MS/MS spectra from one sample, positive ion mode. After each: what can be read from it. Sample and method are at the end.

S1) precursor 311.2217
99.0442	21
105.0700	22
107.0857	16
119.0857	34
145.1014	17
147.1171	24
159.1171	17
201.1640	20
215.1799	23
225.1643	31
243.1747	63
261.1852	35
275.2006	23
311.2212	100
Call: Ion formula C18H31O4+; adduct and structure open. (p = 0.91). Elutes at 559 s.
Peaks: 99.0442 = C5H7O2+; 105.0700 = C8H9+; 107.0857 = C8H11+; 119.0857 = C9H11+ (loss of C9H20O4); 147.1171 = C11H15+ (loss of C7H16O4); 159.1171 = C12H15+ (loss of C6H16O4); 201.1640 = C15H21+ (loss of C3H10O4); 215.1799 = C16H23+ (loss of C2H8O4); 225.1643 = C17H21+ (loss of CH10O4); 243.1747 = C17H23O+ (loss of CH8O3); 261.1852 = C17H25O2+ (loss of CH6O2); 275.2006 = C18H27O2+ (loss of 2 H2O); 311.2212 = precursor

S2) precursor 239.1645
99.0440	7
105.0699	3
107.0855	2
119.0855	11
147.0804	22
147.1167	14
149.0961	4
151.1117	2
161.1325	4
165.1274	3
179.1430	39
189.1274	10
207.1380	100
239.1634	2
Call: Likely formula C14H22O3 ([M+H]+, ion C14H23O3+). (p = 0.95). Elutes at 557 s.
Peaks: 99.0440 = C5H7O2+ (loss of C9H16O); 119.0855 = C9H11+ (loss of C5H12O3); 147.1167 = C11H15+ (loss of C3H8O3); 149.0961 = C10H13O+ (loss of C4H10O2); 161.1325 = C12H17+ (loss of C2H6O3); 179.1430 = C12H19O+ (loss of C2H4O2); 189.1274 = C13H17O+ (loss of CH6O2); 207.1380 = C13H19O2+ (loss of CH4O); 239.1634 = precursor

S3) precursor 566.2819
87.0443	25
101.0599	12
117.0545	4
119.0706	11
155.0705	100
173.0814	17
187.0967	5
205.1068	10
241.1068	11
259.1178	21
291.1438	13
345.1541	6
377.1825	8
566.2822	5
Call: Likely formula C25H40O13 ([M+NH4]+, ion C25H44NO13+). Class: Carboxylic acids and derivatives. (p = 0.97). Elutes at 558 s.
Structure candidates for C25H40O13 [M+NH4]+, most likely first: COC(=O)CC(C)OC(=O)CC(C)OC(=O)CC(C)OC(=O)CC(C)OC(=O)CC(C)OC(=O)CC(C)O (in silico) 0.16; none of these 0.84
Peaks: 87.0443 = C4H7O2+; 101.0599 = C5H9O2+; 117.0545 = C5H9O3+; 119.0706 = C5H11O3+; 155.0705 = C8H11O3+; 173.0814 = C8H13O4+; 187.0967 = C9H15O4+; 205.1068 = C9H17O5+; 241.1068 = C12H17O5+; 259.1178 = C12H19O6+; 291.1438 = C13H23O7+; 345.1541 = C16H25O8+; 566.2822 = precursor

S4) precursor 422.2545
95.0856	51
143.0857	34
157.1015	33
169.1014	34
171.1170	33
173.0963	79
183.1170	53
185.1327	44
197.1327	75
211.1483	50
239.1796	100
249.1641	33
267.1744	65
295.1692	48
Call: Likely formula C23H32O6 ([M+NH4]+, ion C23H36NO6+). (p = 0.99). Elutes at 563 s.
Peaks: 95.0856 = C7H11+; 143.0857 = C11H11+; 157.1015 = C12H13+; 169.1014 = C13H13+; 171.1170 = C13H15+; 173.0963 = C12H13O+; 183.1170 = C14H15+; 185.1327 = C14H17+; 197.1327 = C15H17+; 211.1483 = C16H19+; 239.1796 = C18H23+ (loss of C5H13NO6); 295.1692 = C20H23O2+ (loss of C3H13NO4)

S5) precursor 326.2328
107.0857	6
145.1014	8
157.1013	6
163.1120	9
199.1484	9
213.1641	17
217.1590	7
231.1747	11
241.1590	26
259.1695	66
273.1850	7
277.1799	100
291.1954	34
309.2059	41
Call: Likely formula C18H28O4 ([M+NH4]+, ion C18H32NO4+). (p = 0.99). Elutes at 558 s.
Peaks: 107.0857 = C8H11+; 157.1013 = C12H13+ (loss of C6H19NO4); 163.1120 = C11H15O+ (loss of C7H17NO3); 199.1484 = C15H19+ (loss of C3H13NO4); 213.1641 = C16H21+ (loss of C2H11NO4); 217.1590 = C15H21O+ (loss of C3H11NO3); 231.1747 = C16H23O+ (loss of C2H9NO3); 241.1590 = C17H21O+ (loss of CH11NO3); 259.1695 = C17H23O2+ (loss of CH9NO2); 273.1850 = C18H25O2+ (loss of 2 H2O + NH3); 277.1799 = C17H25O3+ (loss of CH7NO); 291.1954 = C18H27O3+ (loss of H2O + NH3); 309.2059 = C18H29O4+ (loss of NH3)

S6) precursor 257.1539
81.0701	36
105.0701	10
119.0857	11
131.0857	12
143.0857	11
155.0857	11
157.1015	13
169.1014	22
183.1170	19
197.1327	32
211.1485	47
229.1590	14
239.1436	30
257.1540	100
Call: Ion formula C17H21O2+; adduct and structure open. (p = 1.00). Elutes at 562 s.
Peaks: 81.0701 = C6H9+ (loss of C11H12O2); 105.0701 = C8H9+ (loss of C9H12O2); 119.0857 = C9H11+ (loss of C8H10O2); 143.0857 = C11H11+ (loss of C6H10O2); 155.0857 = C12H11+ (loss of C5H10O2); 157.1015 = C12H13+ (loss of C5H8O2); 169.1014 = C13H13+ (loss of C4H8O2); 183.1170 = C14H15+ (loss of C3H6O2); 197.1327 = C15H17+ (loss of C2H4O2); 211.1485 = C16H19+ (loss of CH2O2); 229.1590 = C16H21O+ (loss of CO); 239.1436 = C17H19O+ (loss of H2O); 257.1540 = precursor

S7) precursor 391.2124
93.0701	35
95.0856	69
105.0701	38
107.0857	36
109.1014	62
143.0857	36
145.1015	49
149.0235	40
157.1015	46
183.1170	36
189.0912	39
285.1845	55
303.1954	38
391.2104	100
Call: Ion formula C22H31O6+; adduct and structure open. (p = 1.00). Elutes at 559 s.
Peaks: 93.0701 = C7H9+; 95.0856 = C7H11+; 105.0701 = C8H9+; 107.0857 = C8H11+; 109.1014 = C8H13+; 143.0857 = C11H11+; 149.0235 = C8H5O3+; 157.1015 = C12H13+; 183.1170 = C14H15+; 189.0912 = C12H13O2+; 285.1845 = C19H25O2+ (loss of C3H6O4); 303.1954 = C19H27O3+ (loss of C3H4O3); 391.2104 = precursor

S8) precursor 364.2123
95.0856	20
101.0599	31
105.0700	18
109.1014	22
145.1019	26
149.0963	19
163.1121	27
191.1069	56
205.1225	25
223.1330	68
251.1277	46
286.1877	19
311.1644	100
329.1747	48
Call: Likely formula C20H26O5 ([M+NH4]+, ion C20H30NO5+). (p = 0.99). Elutes at 562 s.
Peaks: 95.0856 = C7H11+; 101.0599 = C5H9O2+; 105.0700 = C8H9+; 109.1014 = C8H13+; 149.0963 = C10H13O+; 163.1121 = C11H15O+; 191.1069 = C12H15O2+ (loss of C8H15NO3); 205.1225 = C13H17O2+ (loss of C7H13NO3); 223.1330 = C13H19O3+ (loss of C7H11NO2); 251.1277 = C14H19O4+ (loss of C6H11NO); 311.1644 = C20H23O3+ (loss of 2 H2O + NH3); 329.1747 = C20H25O4+ (loss of H2O + NH3)

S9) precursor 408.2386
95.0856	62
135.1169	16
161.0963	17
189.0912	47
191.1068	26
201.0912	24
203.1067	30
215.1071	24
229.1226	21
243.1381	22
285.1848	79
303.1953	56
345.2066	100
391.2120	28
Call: Likely formula C22H30O6 ([M+NH4]+, ion C22H34NO6+). (p = 0.98). Elutes at 557 s.
Peaks: 95.0856 = C7H11+; 135.1169 = C10H15+; 161.0963 = C11H13O+; 189.0912 = C12H13O2+; 191.1068 = C12H15O2+; 201.0912 = C13H13O2+; 203.1067 = C13H15O2+; 215.1071 = C14H15O2+ (loss of C8H19NO4); 229.1226 = C15H17O2+ (loss of C7H17NO4); 243.1381 = C16H19O2+ (loss of C6H15NO4); 285.1848 = C19H25O2+ (loss of C3H9NO4); 303.1953 = C19H27O3+ (loss of C3H7NO3); 345.2066 = C21H29O4+ (loss of CH5NO2); 391.2120 = C22H31O6+ (loss of NH3)

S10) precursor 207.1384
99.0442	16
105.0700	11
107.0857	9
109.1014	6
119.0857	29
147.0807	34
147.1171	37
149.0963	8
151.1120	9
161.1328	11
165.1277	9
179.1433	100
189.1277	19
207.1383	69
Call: Ion formula C13H19O2+; adduct and structure open. (p = 1.00). Elutes at 558 s.
Peaks: 99.0442 = C5H7O2+ (loss of C8H12); 105.0700 = C8H9+ (loss of C5H10O2); 107.0857 = C8H11+ (loss of C5H8O2); 109.1014 = C8H13+ (loss of C5H6O2); 119.0857 = C9H11+ (loss of C4H8O2); 147.0807 = C10H11O+ (loss of C3H8O); 147.1171 = C11H15+ (loss of C2H4O2); 149.0963 = C10H13O+ (loss of C3H6O); 151.1120 = C10H15O+ (loss of C3H4O); 161.1328 = C12H17+ (loss of CH2O2); 165.1277 = C11H17O+ (loss of C2H2O); 179.1433 = C12H19O+ (loss of CO); 189.1277 = C13H17O+ (loss of H2O); 207.1383 = precursor

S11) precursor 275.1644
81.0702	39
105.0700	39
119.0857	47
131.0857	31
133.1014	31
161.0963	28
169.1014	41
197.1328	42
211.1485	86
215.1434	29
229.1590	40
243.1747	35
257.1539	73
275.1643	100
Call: Ion formula C17H23O3+; adduct and structure open. (p = 1.00). Elutes at 562 s.
Peaks: 81.0702 = C6H9+ (loss of C11H14O3); 105.0700 = C8H9+ (loss of C9H14O3); 119.0857 = C9H11+ (loss of C8H12O3); 133.1014 = C10H13+ (loss of C7H10O3); 161.0963 = C11H13O+ (loss of C6H10O2); 169.1014 = C13H13+ (loss of C4H10O3); 197.1328 = C15H17+ (loss of C2H6O3); 211.1485 = C16H19+ (loss of CH2O2 + H2O); 215.1434 = C15H19O+ (loss of C2H4O2); 229.1590 = C16H21O+ (loss of CH2O2); 257.1539 = C17H21O2+ (loss of H2O); 275.1643 = precursor

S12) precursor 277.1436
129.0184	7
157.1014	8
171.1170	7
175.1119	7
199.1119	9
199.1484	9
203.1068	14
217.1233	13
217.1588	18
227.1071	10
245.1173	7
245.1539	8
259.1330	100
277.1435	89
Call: Ion formula C16H21O4+; adduct and structure open. (p = 1.00). Elutes at 566 s.
Peaks: 129.0184 = C5H5O4+ (loss of C11H16); 157.1014 = C12H13+ (loss of C4H8O4); 171.1170 = C13H15+ (loss of C3H6O4); 175.1119 = C12H15O+ (loss of C4H6O3); 199.1119 = C14H15O+ (loss of C2H6O3); 199.1484 = C15H19+ (loss of CH2O4); 203.1068 = C13H15O2+ (loss of C3H6O2); 217.1233 = C14H17O2+ (loss of C2H4O2); 227.1071 = C15H15O2+ (loss of CH6O2); 245.1173 = C15H17O3+ (loss of CH4O); 259.1330 = C16H19O3+ (loss of H2O); 277.1435 = precursor

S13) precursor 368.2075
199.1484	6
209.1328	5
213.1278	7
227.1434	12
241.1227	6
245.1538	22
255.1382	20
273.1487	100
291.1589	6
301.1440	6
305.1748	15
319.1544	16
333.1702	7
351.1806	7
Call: Likely formula C19H26O6 ([M+NH4]+, ion C19H30NO6+). (p = 0.95). Elutes at 563 s.
Peaks: 199.1484 = C15H19+ (loss of C4H11NO6); 209.1328 = C16H17+ (loss of C3H13NO6); 227.1434 = C16H19O+ (loss of C3H11NO5); 241.1227 = C16H17O2+ (loss of C3H13NO4); 245.1538 = C16H21O2+ (loss of C3H9NO4); 255.1382 = C17H19O2+ (loss of C2H11NO4); 273.1487 = C17H21O3+ (loss of C2H9NO3); 291.1589 = C17H23O4+ (loss of C2H7NO2); 301.1440 = C18H21O4+ (loss of CH9NO2); 305.1748 = C18H25O4+ (loss of CH5NO2); 319.1544 = C18H23O5+ (loss of CH7NO); 333.1702 = C19H25O5+ (loss of H2O + NH3); 351.1806 = C19H27O6+ (loss of NH3)

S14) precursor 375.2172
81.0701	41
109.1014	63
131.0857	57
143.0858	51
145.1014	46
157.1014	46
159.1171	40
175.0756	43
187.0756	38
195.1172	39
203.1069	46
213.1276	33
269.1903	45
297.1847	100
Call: Ion formula C22H31O5+; adduct and structure open. (p = 1.00). Elutes at 555 s.
Peaks: 81.0701 = C6H9+; 109.1014 = C8H13+; 143.0858 = C11H11+; 157.1014 = C12H13+; 159.1171 = C12H15+; 175.0756 = C11H11O2+; 187.0756 = C12H11O2+ (loss of C10H20O3); 195.1172 = C15H15+ (loss of C7H16O5); 203.1069 = C13H15O2+ (loss of C9H16O3); 213.1276 = C15H17O+ (loss of C7H14O4); 269.1903 = C19H25O+ (loss of C3H6O4); 297.1847 = C20H25O2+ (loss of C2H6O3)

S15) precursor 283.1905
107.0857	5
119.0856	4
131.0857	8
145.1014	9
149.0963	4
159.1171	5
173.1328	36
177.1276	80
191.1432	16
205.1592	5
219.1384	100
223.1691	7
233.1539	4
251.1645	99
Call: Likely formula C16H26O4 ([M+H]+, ion C16H27O4+). (p = 0.96). Elutes at 560 s.
Peaks: 107.0857 = C8H11+ (loss of C8H16O4); 149.0963 = C10H13O+ (loss of C6H14O3); 173.1328 = C13H17+ (loss of C3H10O4); 177.1276 = C12H17O+ (loss of C4H10O3); 191.1432 = C13H19O+ (loss of C3H8O3); 205.1592 = C14H21O+ (loss of C2H6O3); 219.1384 = C14H19O2+ (loss of C2H8O2); 223.1691 = C14H23O2+ (loss of C2H4O2); 233.1539 = C15H21O2+ (loss of CH6O2); 251.1645 = C15H23O3+ (loss of CH4O)

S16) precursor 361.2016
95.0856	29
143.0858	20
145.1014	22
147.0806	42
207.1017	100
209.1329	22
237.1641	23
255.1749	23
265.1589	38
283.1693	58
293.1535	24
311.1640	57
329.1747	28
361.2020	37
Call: Ion formula C21H29O5+; adduct and structure open. (p = 1.00). Elutes at 565 s.
Peaks: 95.0856 = C7H11+; 143.0858 = C11H11+; 147.0806 = C10H11O+; 207.1017 = C12H15O3+ (loss of C9H14O2); 209.1329 = C16H17+ (loss of C5H12O5); 237.1641 = C18H21+ (loss of C3H8O5); 255.1749 = C18H23O+ (loss of C3H6O4); 265.1589 = C19H21O+ (loss of C2H8O4); 283.1693 = C19H23O2+ (loss of C2H6O3); 293.1535 = C20H21O2+ (loss of CH8O3); 311.1640 = C20H23O3+ (loss of CH6O2); 329.1747 = C20H25O4+ (loss of CH4O); 361.2020 = precursor

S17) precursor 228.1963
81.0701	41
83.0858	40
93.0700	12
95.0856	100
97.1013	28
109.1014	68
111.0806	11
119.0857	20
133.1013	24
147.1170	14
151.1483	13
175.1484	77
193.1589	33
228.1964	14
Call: Ion formula C13H26NO2+; adduct and structure open. Class: Fatty Acyls. (p = 1.00). Elutes at 560 s.
Peaks: 81.0701 = C6H9+ (loss of C7H17NO2); 83.0858 = C6H11+ (loss of C7H15NO2); 93.0700 = C7H9+ (loss of C6H17NO2); 95.0856 = C7H11+ (loss of C6H15NO2); 97.1013 = C7H13+ (loss of C6H13NO2); 109.1014 = C8H13+ (loss of C5H13NO2); 111.0806 = C7H11O+ (loss of C6H15NO); 119.0857 = C9H11+ (loss of C4H15NO2); 133.1013 = C10H13+ (loss of C3H13NO2); 147.1170 = C11H15+ (loss of C2H11NO2); 151.1483 = C11H19+ (loss of C2H7NO2); 175.1484 = C13H19+ (loss of 2 H2O + NH3); 193.1589 = C13H21O+ (loss of H2O + NH3); 228.1964 = precursor

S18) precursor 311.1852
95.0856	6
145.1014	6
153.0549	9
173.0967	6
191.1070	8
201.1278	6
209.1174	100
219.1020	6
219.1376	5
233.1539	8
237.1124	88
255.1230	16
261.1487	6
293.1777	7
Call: Best ion formula, uncertain: C17H27O5+. (p = 0.83). Elutes at 555 s.
Peaks: 95.0856 = C7H11+; 153.0549 = C8H9O3+ (loss of C9H18O2); 191.1070 = C12H15O2+ (loss of C5H12O3); 201.1278 = C14H17O+ (loss of C3H10O4); 209.1174 = C12H17O3+ (loss of C5H10O2); 219.1376 = C14H19O2+ (loss of C3H8O3); 233.1539 = C15H21O2+ (loss of C2H6O3); 237.1124 = C13H17O4+ (loss of C4H10O); 255.1230 = C13H19O5+ (loss of C4H8); 261.1487 = C16H21O3+ (loss of CH6O2)

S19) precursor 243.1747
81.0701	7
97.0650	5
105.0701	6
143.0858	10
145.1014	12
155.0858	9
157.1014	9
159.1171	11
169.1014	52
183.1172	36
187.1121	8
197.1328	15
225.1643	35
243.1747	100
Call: Ion formula C17H23O+; adduct and structure open. (p = 1.00). Elutes at 560 s.
Peaks: 81.0701 = C6H9+ (loss of C11H14O); 97.0650 = C6H9O+ (loss of C11H14); 105.0701 = C8H9+ (loss of C9H14O); 143.0858 = C11H11+ (loss of C6H12O); 155.0858 = C12H11+ (loss of C5H12O); 157.1014 = C12H13+ (loss of C5H10O); 159.1171 = C12H15+ (loss of C5H8O); 169.1014 = C13H13+ (loss of C4H10O); 183.1172 = C14H15+ (loss of C3H8O); 187.1121 = C13H15O+ (loss of C4H8); 197.1328 = C15H17+ (loss of C2H6O); 225.1643 = C17H21+ (loss of H2O); 243.1747 = precursor

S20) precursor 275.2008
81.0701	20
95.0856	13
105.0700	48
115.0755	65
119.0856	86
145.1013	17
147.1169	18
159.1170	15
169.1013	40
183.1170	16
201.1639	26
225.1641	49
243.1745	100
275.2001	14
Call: Ion formula C18H27O2+; adduct and structure open. (p = 1.00). Elutes at 558 s.
Peaks: 81.0701 = C6H9+ (loss of C12H18O2); 95.0856 = C7H11+ (loss of C11H16O2); 105.0700 = C8H9+ (loss of C10H18O2); 115.0755 = C6H11O2+ (loss of C12H16); 119.0856 = C9H11+ (loss of C9H16O2); 147.1169 = C11H15+ (loss of C7H12O2); 159.1170 = C12H15+ (loss of C6H12O2); 201.1639 = C15H21+ (loss of C3H6O2); 225.1641 = C17H21+ (loss of CH6O2); 243.1745 = C17H23O+ (loss of CH4O); 275.2001 = precursor

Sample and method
Source given for the study: environmental samples
Mass spectrometer: Q Exactive
Sample metadata: material: reef seawater dissolved organic matter (PPL extract); extract: solid-phase extraction (PPL); setting: coral reef, Moorea
Project: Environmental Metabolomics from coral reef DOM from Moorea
